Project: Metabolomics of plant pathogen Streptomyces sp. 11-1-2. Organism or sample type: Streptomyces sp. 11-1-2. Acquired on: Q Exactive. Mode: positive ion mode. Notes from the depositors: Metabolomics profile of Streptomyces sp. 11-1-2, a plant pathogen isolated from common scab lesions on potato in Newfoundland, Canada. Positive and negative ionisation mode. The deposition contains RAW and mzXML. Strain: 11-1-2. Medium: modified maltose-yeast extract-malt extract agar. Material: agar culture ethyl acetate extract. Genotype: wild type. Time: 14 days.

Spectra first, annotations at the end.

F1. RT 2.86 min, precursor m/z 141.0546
70.0658	3
71.0498	3
75.1005	3
81.0341	100	C5H5O+ (loss of C2H4O2)
83.0498	5	C5H7O+ (loss of C2H2O2)
95.0497	20	C6H7O+ (loss of CH2O2)
95.0606	5
96.0449	3
99.0557	4
110.0477	3
111.0445	3
111.0556	5
113.0236	17	C5H5O3+ (loss of C2H4)
116.9724	5
123.0443	14	C7H7O2+ (loss of H2O)
123.0555	13
124.0403	3
141.0546	12	C7H9O3+ (precursor)
F2. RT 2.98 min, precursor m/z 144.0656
70.0294	15	C3H4NO+ (loss of C3H6O2)
70.0658	22	C4H8N+ (loss of C2H2O3)
74.0607	18	C3H8NO+ (loss of C3H2O2)
82.0293	31	C4H4NO+ (loss of C2H6O2)
84.0450	16	C4H6NO+ (loss of C2H4O2)
84.9602	11
85.0290	32	C4H5O2+ (loss of C2H5NO)
96.0449	30	C5H6NO+ (loss of CH4O2)
98.0322	7
98.0605	35	C5H8NO+ (loss of CH2O2)
98.0968	7
100.0397	10	C4H6NO2+ (loss of C2H4O)
102.0554	74	C4H8NO2+ (loss of C2H2O)
108.0447	8	C6H6NO+ (loss of 2 H2O)
116.9722	20
126.0270	17
126.0551	24	C6H8NO2+ (loss of H2O)
144.0656	100	C6H10NO3+ (precursor)
F3. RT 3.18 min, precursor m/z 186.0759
70.0658	3
79.0218	3
81.0341	5	C5H5O+
84.0449	8	C4H6NO+
90.9482	4
96.0448	19	C5H6NO+ (loss of C3H6O3)
97.0288	6	C5H5O2+ (loss of C3H7NO2)
98.0604	12	C5H8NO+ (loss of C3H4O3)
109.0287	6	C6H5O2+ (loss of C2H7NO2)
114.0552	6	C5H8NO2+ (loss of C3H4O2)
126.0550	31	C6H8NO2+ (loss of C2H4O2)
134.9197	6
138.0549	100	C7H8NO2+ (loss of CH4O2)
144.0655	32	C6H10NO3+ (loss of C2H2O)
152.9303	5
167.9539	5
168.0653	13	C8H10NO3+ (loss of H2O)
186.0766	13	C8H12NO4+ (precursor)
F4. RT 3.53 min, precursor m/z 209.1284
70.0658	90	C4H8N+
81.0342	15	C5H5O+
86.0970	100	C5H12N+
87.0449	10	C4H7O2+
98.0604	50	C5H8NO+
114.0916	15	C6H12NO+ (loss of C5H5NO)
134.0598	22	C8H8NO+ (loss of C3H9NO)
138.1277	23	C9H16N+ (loss of C2HNO2)
143.9980	10
152.0706	61	C8H10NO2+ (loss of C3H7N)
155.1550	11
165.1124	20
165.1391	9	C10H17N2+ (loss of CO2)
168.9978	10
179.0823	12	C9H11N2O2+ (loss of C2H6)
183.1493	29
193.0963	37
193.1347	12
F5. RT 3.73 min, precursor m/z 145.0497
71.0498	21	C4H7O+ (loss of C2H2O3)
74.0607	3
81.0341	11	C5H5O+ (loss of CH2O2 + H2O)
83.0134	11	C4H3O2+ (loss of C2H6O2)
83.0498	5	C5H7O+ (loss of CH2O3)
83.0691	4
85.0290	60	C4H5O2+ (loss of C2H4O2)
86.0607	4
97.0082	5
97.0289	7	C5H5O2+ (loss of CH4O2)
99.0445	72	C5H7O2+ (loss of CH2O2)
101.0235	5	C4H5O3+ (loss of C2H4O)
113.0600	3
114.0332	8
121.9664	32
122.0194	37
127.0397	28	C6H7O3+ (loss of H2O)
145.0509	100	C6H9O4+ (precursor)
F6. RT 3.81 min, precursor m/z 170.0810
80.0501	1	C5H6N+ (loss of C3H6O3)
109.0525	9	C6H7NO+•
110.0604	1	C6H8NO+ (loss of C2H4O2)
124.0396	1	C6H6NO2+ (loss of C2H6O)
124.0757	1	C7H10NO+ (loss of CH2O2)
126.0551	2	C6H8NO2+ (loss of C2H4O)
128.0707	1	C6H10NO2+ (loss of C2H2O)
137.0471	14	C7H7NO2+•
140.0342	1	C6H6NO3+ (loss of C2H6)
141.0420	1
150.0776	1
152.0342	1
152.0707	2	C8H10NO2+ (loss of H2O)
154.0498	7	C7H8NO3+ (loss of CH4)
155.0576	13	C7H9NO3+•
170.0811	100	C8H12NO3+ (precursor)
F7. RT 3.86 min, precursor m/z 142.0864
70.0658	2	C4H8N+ (loss of C3H4O2)
72.0451	10	C3H6NO+ (loss of C4H6O)
72.9378	2
83.0498	28	C5H7O+ (loss of C2H5NO)
84.0450	4	C4H6NO+ (loss of C3H6O)
90.9483	2
96.0449	9	C5H6NO+ (loss of C2H6O)
96.0812	2	C6H10N+ (loss of CH2O2)
100.0398	1	C4H6NO2+ (loss of C3H6)
100.0762	2	C5H10NO+ (loss of C2H2O)
112.0396	1	C5H6NO2+ (loss of C2H6)
113.9640	3
114.0553	2	C5H8NO2+ (loss of C2H4)
124.0396	5
124.0759	7	C7H10NO+ (loss of H2O)
127.0089	2
131.9743	3
142.0863	100	C7H12NO2+ (precursor)
F8. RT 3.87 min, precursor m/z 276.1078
81.0341	3
84.0450	26	C4H6NO+
96.0449	11	C5H6NO+
97.0290	3
98.0605	8	C5H8NO+
109.0288	4
114.0552	2
126.0552	37	C6H8NO2+
127.0392	2
138.0551	100	C7H8NO2+
144.0656	20	C6H10NO3+
168.0656	16	C8H10NO3+
172.9522	3
186.0762	10	C8H12NO4+ (loss of C3H6O3)
188.0924	2
190.9632	2
252.9186	2
276.1062	4	C11H18NO7+ (precursor)
F9. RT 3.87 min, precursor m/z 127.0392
70.0295	3
71.0498	6	C4H7O+ (loss of C2O2)
79.0549	1
81.0341	25	C5H5O+ (loss of CH2O2)
81.0705	4
82.0657	2
83.0134	1
83.0498	2	C5H7O+ (loss of CO2)
84.0450	2
85.0290	2	C4H5O2+ (loss of C2H2O)
85.0519	5
96.0085	16
97.0289	1
99.0445	6	C5H7O2+ (loss of CO)
109.0288	37	C6H5O2+ (loss of H2O)
109.0648	1
110.0240	3
127.0390	100	C6H7O3+ (precursor)
F10. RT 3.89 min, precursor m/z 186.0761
70.0658	4
80.0501	3
81.0341	5	C5H5O+
84.0450	12	C4H6NO+
85.0288	3
96.0449	18	C5H6NO+ (loss of C3H6O3)
97.0289	12	C5H5O2+ (loss of C3H7NO2)
98.0605	15	C5H8NO+ (loss of C3H4O3)
109.0288	8	C6H5O2+ (loss of C2H7NO2)
114.0552	8	C5H8NO2+ (loss of C3H4O2)
124.0395	4
126.0551	40	C6H8NO2+ (loss of C2H4O2)
127.0394	5	C6H7O3+ (loss of C2H5NO)
138.0550	100	C7H8NO2+ (loss of CH4O2)
140.0707	10	C7H10NO2+ (loss of CH2O2)
144.0656	39	C6H10NO3+ (loss of C2H2O)
168.0655	17	C8H10NO3+ (loss of H2O)
186.0763	22	C8H12NO4+ (precursor)
F11. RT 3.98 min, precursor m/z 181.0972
70.0658	100	C4H8N+
84.0449	5	C4H6NO+ (loss of C5H7NO)
84.0813	5	C5H10N+ (loss of C4H3NO2)
84.9602	9
96.0450	2
97.0764	9	C5H9N2+ (loss of C4H4O2)
98.0603	3
102.9706	2
114.0551	3
120.9810	2
121.0399	3
125.0710	36	C6H9N2O+ (loss of C3H4O)
138.0546	7	C7H8NO2+ (loss of C2H5N)
139.0976	2
153.0666	3
153.1022	81	C8H13N2O+ (loss of CO)
163.0866	2
181.0968	42	C9H13N2O2+ (precursor)
F12. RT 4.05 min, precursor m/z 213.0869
70.0658	26	C4H8N+
72.0815	55	C4H10N+
86.0970	10
98.0607	3
102.0554	3
116.0709	100	C5H10NO2+ (loss of C4H3NO2)
125.0710	13	C6H9N2O+ (loss of C3H4O3)
126.0745	4
127.0764	5	C7H11O2+ (loss of C2H2N2O2)
127.0870	2
128.0901	2
153.0659	2
155.0705	3
169.0966	3
179.0703	2
195.0767	3
197.0808	19
198.0961	4

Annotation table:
F1 (141.0546): Likely formula C7H8O3 ([M+H]+, ion C7H9O3+). (p = 0.77)
F2 (144.0656): Composition C6H10NO3+; not identified further.
F3 (186.0759): Composition C8H12NO4+; not identified further. Likely class: Organooxygen compounds. (p = 1.00).
Ranked candidates: N-acetylglucosamine, CC(=O)NC1C(O)OC(CO)C(O)C1O as [M+H-2H2O]+: 0.30; N-Acetyl-D-Mannosamine, CC(=O)NC(C=O)C(O)C(O)C(O)CO as [M+H-2H2O]+: 0.13; CC(=O)NC1C2OCC(O2)C(O)C1O as [M+H-H2O]+: 0.09; 2-Acetamidoglucal, CC(=O)NC1=COC(CO)C(O)C1O as [M+H-H2O]+: 0.08; CC(=O)NC1=CC(O)C(CO)OC1O as [M+H-H2O]+: 0.06; none of these: 0.34
F4 (209.1284): Composition C11H17N2O2+; not identified further. (p = 0.96)
F5 (145.0497): Composition C6H9O4+; not identified further. (p = 1.00)
F6 (170.0810): Likely formula C8H11NO3 ([M+H]+, ion C8H12NO3+).
F7 (142.0864): Composition C7H12NO2+; not identified further. (p = 0.99)
F8 (276.1078): Composition C11H18NO7+; not identified further. Likely class: Organooxygen compounds. (p = 1.00)
F9 (127.0392): Composition C6H7O3+; not identified further. (p = 1.00)
F10 (186.0761): Composition C8H12NO4+; not identified further. Likely class: Organooxygen compounds. (p = 1.00)
F11 (181.0972): Composition C9H13N2O2+; not identified further. (p = 1.00)
F12 (213.0869): Likely formula C9H12N2O4 ([M+H]+, ion C9H13N2O4+). Likely class: Carboxylic acids and derivatives. (p = 0.75)
